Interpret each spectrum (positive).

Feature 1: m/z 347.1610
> 283.1082 / 10000 <C16H15N2O3+ loss of C2H8O2>
> 255.1129 / 9536 <C15H15N2O2+ loss of C3H8O3>
> 315.1343 / 8301 <C17H19N2O4+ loss of CH4O>
> 241.0974 / 7002 <C14H13N2O2+ loss of C4H10O3>
> 59.0613 / 5625 <C2H7N2+>
> 305.1575 / 4795
> 171.0844 / 3210
> 88.1128 / 1934 <C5H14N+>
> 113.0603 / 1725 <C6H9O2+>
> 227.1185 / 1594 <C14H15N2O+ loss of C4H8O4>
> 306.1614 / 1543
> 240.0899 / 1320 <C14H12N2O2+•>
> 284.1114 / 1320
> 226.0733 / 1313 <C10H12NO5+ loss of C8H11N>
Annotation: Ion C18H23N2O5+, likely [M+H]+ of C18H22N2O5; structure open. Confidence 0.93. It comes off at 1.9 min.

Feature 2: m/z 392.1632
> 392.1628 / 10000 <C21H27ClNO4+ precursor>
> 149.0236 / 9038 <C8H5O3+>
> 185.0367 / 6392 <C9H10ClO2+>
> 189.0913 / 1583 <C12H13O2+>
> 361.1205 / 1565 <C20H22ClO4+ loss of CH5N>
> 71.0864 / 1243 <C5H11+>
> 206.1179 / 1149 <C12H16NO2+ loss of C9H11ClO2>
> 150.0271 / 1069
> 167.0340 / 1006 <C8H7O4+>
> 199.0523 / 760 <C10H12ClO2+ loss of C11H15NO2>
> 151.0755 / 547 <C9H11O2+>
> 174.0682 / 499 <C8H13ClNO+>
> 57.0708 / 497 <C4H9+>
> 349.1203 / 487 <C19H22ClO4+ loss of C2H5N>
Annotation: Ion C21H27ClNO4+, likely [M+H]+ of C21H26ClNO4; structure open. Class: Isoquinolines and derivatives. Confidence 0.97. It comes off at 1.7 min.
Chance of each structure for C21H26ClNO4 [M+H]+: COc1cc(Cl)c(CC2c3cc(OC)c(OC)cc3CCN2C)cc1OC, p=0.15; COc1cc2c(cc1OC)C(Cc1ccc(OC)c(OC)c1Cl)N(C)CC2 (in silico), p=0.04; something else, p=0.81

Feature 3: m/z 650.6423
> 632.6346 / 10000 <C42H82NO2+ loss of H2O>
> 284.2953 / 5435 <C18H38NO+>
> 650.6456 / 4368 <C42H84NO3+ precursor>
> 266.2846 / 3494 <C18H36N+>
> 633.6375 / 3167
> 262.2533 / 2974 <C18H32N+>
> 60.0453 / 2681 <C2H6NO+>
> 263.2566 / 2595
> 95.0862 / 2399 <C7H11+>
> 81.0707 / 2146 <C6H9+>
> 67.0551 / 1772 <C5H7+>
> 69.0707 / 1766 <C5H9+>
> 83.0863 / 1616 <C6H11+>
> 70.0660 / 1100 <C4H8N+>
Annotation: Ion C42H84NO3+, likely [M+H]+ of C42H83NO3; structure open. Class: Sphingolipids. Confidence 0.97. It comes off at 14.7 min.

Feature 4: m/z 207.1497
> 58.0660 / 10000 <C3H8N+ loss of C9H11NO>
> 69.0343 / 5273 <C4H5O+ loss of C8H14N2>
> 147.0655 / 1647
> 84.9604 / 1570
> 83.0499 / 1371 <C5H7O+ loss of C7H12N2>
> 85.0291 / 1368
> 129.0550 / 1256
> 111.0445 / 1001
> 207.1498 / 657 <C12H19N2O+ precursor>
> 149.0242 / 409
> 70.0377 / 407
> 165.0762 / 351
> 71.0500 / 349
> 87.0448 / 347
Annotation: Ion C12H19N2O+, likely [M+H]+ of C12H18N2O; structure open. Confidence 0.92. It comes off at 1.8 min.
Chance of each structure for C12H18N2O [M+H]+: Norlidocaine, CCNCC(=O)Nc1c(C)cccc1C, p=0.23; 2-amino-2',6'-butyroxylidide, CCC(N)C(=O)Nc1c(C)cccc1C, p=0.04; 2-(dimethylamino)-N-(2,6-dimethylphenyl)acetamide, Cc1cccc(C)c1NC(=O)CN(C)C, p=0.04; something else, p=0.69

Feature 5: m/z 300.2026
> 86.0972 / 10000
> 89.0604 / 8472 <C4H9O2+>
> 283.1755 / 5781 <C12H27O7+ loss of NH3>
> 133.0863 / 4434 <C6H13O3+ loss of C6H17NO4>
> 255.1128 / 4041
> 123.1173 / 2761 <C9H15+ loss of C3H15NO7>
> 88.1128 / 1865
> 59.0613 / 1658
> 177.1124 / 1504
> 241.0982 / 1194
> 283.1096 / 1151
> 106.0657 / 1119
> 87.0448 / 1027 <C4H7O2+>
> 156.0404 / 1022
Annotation: Ion formula C12H30NO7+; adduct and structure open. Class: Organooxygen compounds. Confidence 1.00. It comes off at 1.7 min.

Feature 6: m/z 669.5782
> 59.0613 / 10000 <C2H7N2+>
Annotation: Ion formula C39H77N2O6+; adduct and structure open. Another ion of the same compound would help confirm this. Confidence 0.95. It comes off at 14.1 min.

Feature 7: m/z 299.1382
> 299.1394 / 10000 <C17H19N2O3+ precursor>
> 271.1446 / 1209 <C16H19N2O2+ loss of CO>
> 225.1025 / 792 <C14H13N2O+ loss of C3H6O2>
> 239.1189 / 765 <C15H15N2O+ loss of C2H4O2>
> 212.1301 / 578
> 240.1255 / 576 <C15H16N2O+•>
> 211.1228 / 470 <C14H15N2+ loss of C3H4O3>
> 284.1168 / 377 <C16H16N2O3+•>
> 106.0656 / 367 <C7H8N+ loss of C10H11NO3>
> 257.1281 / 293 <C15H17N2O2+ loss of C2H2O>
> 226.1083 / 275
> 91.9344 / 147
> 197.1077 / 143 <C13H13N2+ loss of C4H6O3>
> 91.9285 / 140
Annotation: Ion formula C17H19N2O3+; adduct and structure open. Confidence 0.99. It comes off at 5.0 min.

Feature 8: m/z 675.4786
> 59.0613 / 10000 <C2H7N2+>
> 91.9313 / 1975
> 104.1076 / 1903 <C5H14NO+>
> 675.4764 / 584 <C35H67N2O10+ precursor>
> 350.1746 / 453
> 292.2385 / 444
> 186.2290 / 418
> 129.1023 / 415 <C6H13N2O+>
> 160.8023 / 405
> 70.0710 / 378
Annotation: Ion formula C35H67N2O10+; adduct and structure open. Another ion of the same compound would help confirm this. Confidence 0.96. It comes off at 3.3 min.

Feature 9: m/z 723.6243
> 59.0613 / 10000 <C2H7N2+>
> 102.1283 / 2466 <C6H16N+>
> 264.2691 / 1761 <C18H34N+>
> 88.1128 / 763 <C5H14N+>
> 604.6049 / 757 <C40H78NO2+ loss of C3H5NO4>
> 385.3464 / 341
> 236.2371 / 292
> 495.2650 / 258
> 265.2725 / 252
Annotation: Ion formula C43H83N2O6+; adduct and structure open. Another ion of the same compound would help confirm this. Confidence 0.91. It comes off at 14.6 min.

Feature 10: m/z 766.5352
> 184.0736 / 10000
> 625.5194 / 8081 <C39H70NaO4+ loss of C2H8NO4P>
> 626.5234 / 2568
> 95.0861 / 2473 <C7H11+>
> 86.0971 / 1989 <C5H12N+>
> 67.0551 / 1979 <C5H7+>
> 81.0706 / 1949 <C6H9+>
> 339.2896 / 1879
> 91.0550 / 1840 <C7H7+>
> 69.0707 / 1459 <C5H9+>
> 79.0551 / 1252 <C6H7+>
> 125.0004 / 1202
> 93.0707 / 1152 <C7H9+>
> 105.0705 / 1105 <C8H9+>
Annotation: Ion formula C41H78NNaO8P+; adduct and structure open. Class: Glycerophospholipids. Another ion of the same compound would help confirm this. Confidence 0.92. It comes off at 12.6 min.

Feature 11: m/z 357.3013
> 103.0760 / 10000 <C5H11O2+>
> 95.0861 / 9282 <C7H11+>
> 69.0707 / 9233 <C5H9+>
> 81.0706 / 9189 <C6H9+>
> 203.0470 / 8096
> 83.0862 / 7876 <C6H11+>
> 265.2534 / 6943 <C18H33O+ loss of C3H8O3>
> 339.2891 / 6851 <C21H39O3+ loss of H2O>
> 121.1016 / 6450 <C9H13+>
> 97.1018 / 6416 <C7H13+>
> 67.0550 / 6226 <C5H7+>
> 259.1099 / 5923
> 104.0793 / 5884
> 135.1170 / 5752 <C10H15+>
Annotation: Formula only (level 4): C21H40O4, [M+H]+. It comes off at 3.0 min.

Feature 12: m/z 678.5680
> 379.2846 / 10000 <C23H39O4+>
> 381.3004 / 8647 <C23H41O4+>
> 81.0707 / 7061 <C6H9+>
> 91.9315 / 4556
> 95.0862 / 4431 <C7H11+>
> 67.0552 / 3669 <C5H7+>
> 109.1020 / 2803 <C8H13+>
> 83.0865 / 2712 <C6H11+>
> 121.1016 / 2695 <C9H13+>
> 69.0707 / 2527 <C5H9+>
> 601.5222 / 2314 <C39H69O4+ loss of C2H7NO2>
> 382.3049 / 1171
> 93.0707 / 1096 <C7H9+>
> 265.2521 / 1062
Annotation: Ion formula probably C41H76NO6+. It comes off at 14.0 min.

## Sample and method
Species: Homo sapiens
Mass spectrometer: Q-Exactive
Preparation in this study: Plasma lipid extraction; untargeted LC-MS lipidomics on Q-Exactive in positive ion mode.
Clinical group: early-stage lung cancer
Method: positive mode LC-MS, Q-Exactive
Material: plasma
Dataset: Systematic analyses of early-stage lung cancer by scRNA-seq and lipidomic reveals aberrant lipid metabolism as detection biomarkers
